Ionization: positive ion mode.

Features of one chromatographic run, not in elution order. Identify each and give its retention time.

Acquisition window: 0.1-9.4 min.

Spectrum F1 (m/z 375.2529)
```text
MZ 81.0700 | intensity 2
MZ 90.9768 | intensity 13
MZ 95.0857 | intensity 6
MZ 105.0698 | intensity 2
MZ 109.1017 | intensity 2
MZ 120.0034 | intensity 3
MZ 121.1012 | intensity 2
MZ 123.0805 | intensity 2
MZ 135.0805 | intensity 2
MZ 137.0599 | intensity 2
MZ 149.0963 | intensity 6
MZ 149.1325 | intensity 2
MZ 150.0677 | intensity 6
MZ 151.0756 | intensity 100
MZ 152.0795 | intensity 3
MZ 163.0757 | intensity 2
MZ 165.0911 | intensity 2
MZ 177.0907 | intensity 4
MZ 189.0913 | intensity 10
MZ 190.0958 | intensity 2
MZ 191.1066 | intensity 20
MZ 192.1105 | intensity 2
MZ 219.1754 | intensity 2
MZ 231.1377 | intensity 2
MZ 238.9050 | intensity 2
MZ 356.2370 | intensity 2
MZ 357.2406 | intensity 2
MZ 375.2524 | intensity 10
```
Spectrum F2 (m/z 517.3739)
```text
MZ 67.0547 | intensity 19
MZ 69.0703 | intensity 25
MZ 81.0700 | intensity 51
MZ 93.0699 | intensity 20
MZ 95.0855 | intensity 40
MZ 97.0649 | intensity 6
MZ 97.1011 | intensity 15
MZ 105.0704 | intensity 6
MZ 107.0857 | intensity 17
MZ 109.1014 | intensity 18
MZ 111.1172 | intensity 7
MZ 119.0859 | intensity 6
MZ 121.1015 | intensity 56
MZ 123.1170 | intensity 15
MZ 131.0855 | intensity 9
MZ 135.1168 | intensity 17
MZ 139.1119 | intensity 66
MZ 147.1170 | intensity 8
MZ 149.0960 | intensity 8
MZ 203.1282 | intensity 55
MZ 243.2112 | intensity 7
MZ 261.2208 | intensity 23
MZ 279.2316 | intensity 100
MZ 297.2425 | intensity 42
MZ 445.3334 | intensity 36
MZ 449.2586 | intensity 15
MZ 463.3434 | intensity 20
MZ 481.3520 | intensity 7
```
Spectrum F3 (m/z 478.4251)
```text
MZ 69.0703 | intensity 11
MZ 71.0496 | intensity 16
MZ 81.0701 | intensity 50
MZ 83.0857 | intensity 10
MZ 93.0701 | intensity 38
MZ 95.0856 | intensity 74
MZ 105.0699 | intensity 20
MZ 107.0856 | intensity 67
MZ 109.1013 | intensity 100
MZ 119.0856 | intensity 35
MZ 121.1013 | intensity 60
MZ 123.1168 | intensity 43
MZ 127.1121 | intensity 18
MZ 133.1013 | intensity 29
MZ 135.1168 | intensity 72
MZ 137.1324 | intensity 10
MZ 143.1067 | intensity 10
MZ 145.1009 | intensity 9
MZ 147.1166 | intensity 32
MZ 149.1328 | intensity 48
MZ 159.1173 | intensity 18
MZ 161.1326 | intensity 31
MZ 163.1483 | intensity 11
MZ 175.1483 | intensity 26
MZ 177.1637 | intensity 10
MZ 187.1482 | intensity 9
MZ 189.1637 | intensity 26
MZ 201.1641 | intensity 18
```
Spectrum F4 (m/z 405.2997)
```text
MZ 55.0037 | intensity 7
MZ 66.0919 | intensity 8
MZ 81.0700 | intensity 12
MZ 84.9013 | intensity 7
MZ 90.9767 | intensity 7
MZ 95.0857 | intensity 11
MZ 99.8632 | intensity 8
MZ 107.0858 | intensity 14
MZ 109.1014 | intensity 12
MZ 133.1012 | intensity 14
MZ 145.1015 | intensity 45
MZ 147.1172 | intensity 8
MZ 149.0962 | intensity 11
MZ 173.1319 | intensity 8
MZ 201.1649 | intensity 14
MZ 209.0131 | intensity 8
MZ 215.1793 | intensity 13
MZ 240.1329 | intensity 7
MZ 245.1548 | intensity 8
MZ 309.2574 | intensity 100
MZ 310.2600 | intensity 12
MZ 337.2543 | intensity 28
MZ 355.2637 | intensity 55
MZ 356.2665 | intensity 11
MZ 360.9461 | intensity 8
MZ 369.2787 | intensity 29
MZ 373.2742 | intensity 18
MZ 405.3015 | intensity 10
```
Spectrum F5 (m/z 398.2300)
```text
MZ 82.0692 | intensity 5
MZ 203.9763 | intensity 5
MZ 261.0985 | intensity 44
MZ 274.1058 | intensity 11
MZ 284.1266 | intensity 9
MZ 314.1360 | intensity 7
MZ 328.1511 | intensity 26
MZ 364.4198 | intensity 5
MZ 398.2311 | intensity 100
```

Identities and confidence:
F1 (375.2529): Composition C23H35O4+; not identified further. Elutes at 389 s.
Peaks: m/z 375.2524 precursor | m/z 191.1066 C12H15O2+ (C11H20O2 lost) | m/z 189.0913 C12H13O2+ (C11H22O2 lost) | m/z 177.0907 C11H13O2+ (C12H22O2 lost) | m/z 151.0756 C9H11O2+ | m/z 149.0963 C10H13O+ | m/z 95.0857 C7H11+
F2 (517.3739): C28H53O8+; most likely C28H52O8 as [M+H]+. No structure assigned. Likely class: Fatty Acyls. Elutes at 357 s.
Peaks: m/z 481.3520 C28H49O6+ (2 H2O lost) | m/z 463.3434 C28H47O5+ (3 H2O lost) | m/z 445.3334 C28H45O4+ (H8O4 lost) | m/z 297.2425 C18H33O3+ | m/z 279.2316 C18H31O2+ | m/z 261.2208 C18H29O+ | m/z 243.2112 C18H27+ | m/z 203.1282 C10H19O4+ | m/z 149.0960 C10H13O+ | m/z 147.1170 C11H15+ | m/z 139.1119 C9H15O+ | m/z 135.1168 C10H15+ | m/z 131.0855 C10H11+ | m/z 123.1170 C9H15+ | m/z 121.1015 C9H13+ | m/z 119.0859 C9H11+ | m/z 111.1172 C8H15+ | m/z 109.1014 C8H13+ | m/z 107.0857 C8H11+ | m/z 105.0704 C8H9+ | m/z 97.1011 C7H13+ | m/z 97.0649 C6H9O+ | m/z 95.0855 C7H11+ | m/z 93.0699 C7H9+ | m/z 81.0700 C6H9+ | m/z 69.0703 C5H9+ | m/z 67.0547 C5H7+
F3 (478.4251): Composition C30H56NO3+; not identified further. Likely class: Prenol lipids. Elutes at 475 s.
Peaks: m/z 201.1641 C15H21+ | m/z 189.1637 C14H21+ | m/z 187.1482 C14H19+ | m/z 177.1637 C13H21+ | m/z 175.1483 C13H19+ | m/z 163.1483 C12H19+ | m/z 161.1326 C12H17+ | m/z 159.1173 C12H15+ | m/z 149.1328 C11H17+ | m/z 147.1166 C11H15+ | m/z 145.1009 C11H13+ | m/z 143.1067 C8H15O2+ | m/z 137.1324 C10H17+ | m/z 135.1168 C10H15+ | m/z 133.1013 C10H13+ | m/z 127.1121 C8H15O+ | m/z 123.1168 C9H15+ | m/z 121.1013 C9H13+ | m/z 119.0856 C9H11+ | m/z 109.1013 C8H13+ | m/z 107.0856 C8H11+ | m/z 105.0699 C8H9+ | m/z 95.0856 C7H11+ | m/z 93.0701 C7H9+ | m/z 83.0857 C6H11+ | m/z 81.0701 C6H9+ | m/z 71.0496 C4H7O+ | m/z 69.0703 C5H9+
F4 (405.2997): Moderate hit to methyl (3alpha)-3-hydroxy-12-oxocholan-24-oate, COC(=O)CCC(C)C1CCC2C3CCC4CC(O)CCC4(C)C3CC(=O)C12C; C25H40O4 as [M+H]+. The formula is firmer than the structure. Belongs to Lipids and lipid-like molecules / Steroids and steroid derivatives. Elutes at 382 s.
Peaks: m/z 405.3015 precursor | m/z 373.2742 C24H37O3+ (CH4O lost) | m/z 369.2787 C25H37O2+ (2 H2O lost) | m/z 355.2637 C24H35O2+ (CH6O2 lost) | m/z 337.2543 C24H33O+ (CH8O3 lost) | m/z 309.2574 C23H33+ (C2H8O4 lost) | m/z 245.1548 C16H21O2+ (C9H20O2 lost) | m/z 215.1793 C16H23+ (C9H18O4 lost) | m/z 201.1649 C15H21+ | m/z 173.1319 C13H17+ | m/z 147.1172 C11H15+ | m/z 145.1015 C11H13+ | m/z 133.1012 C10H13+ | m/z 109.1014 C8H13+ | m/z 107.0858 C8H11+ | m/z 95.0857 C7H11+ | m/z 81.0700 C6H9+
F5 (398.2300): Composition C22H33NNaO4+; not identified further. This ion alone may not settle the call. Elutes at 340 s.
Peaks: m/z 398.2311 precursor | m/z 328.1511 C17H23NNaO4+ (C5H10 lost) | m/z 314.1360 C16H21NNaO4+ (C6H12 lost) | m/z 284.1266 C15H19NNaO3+ (C7H14O lost) | m/z 274.1058 C13H17NNaO4+ (C9H16 lost) | m/z 261.0985 C12H16NNaO4+•
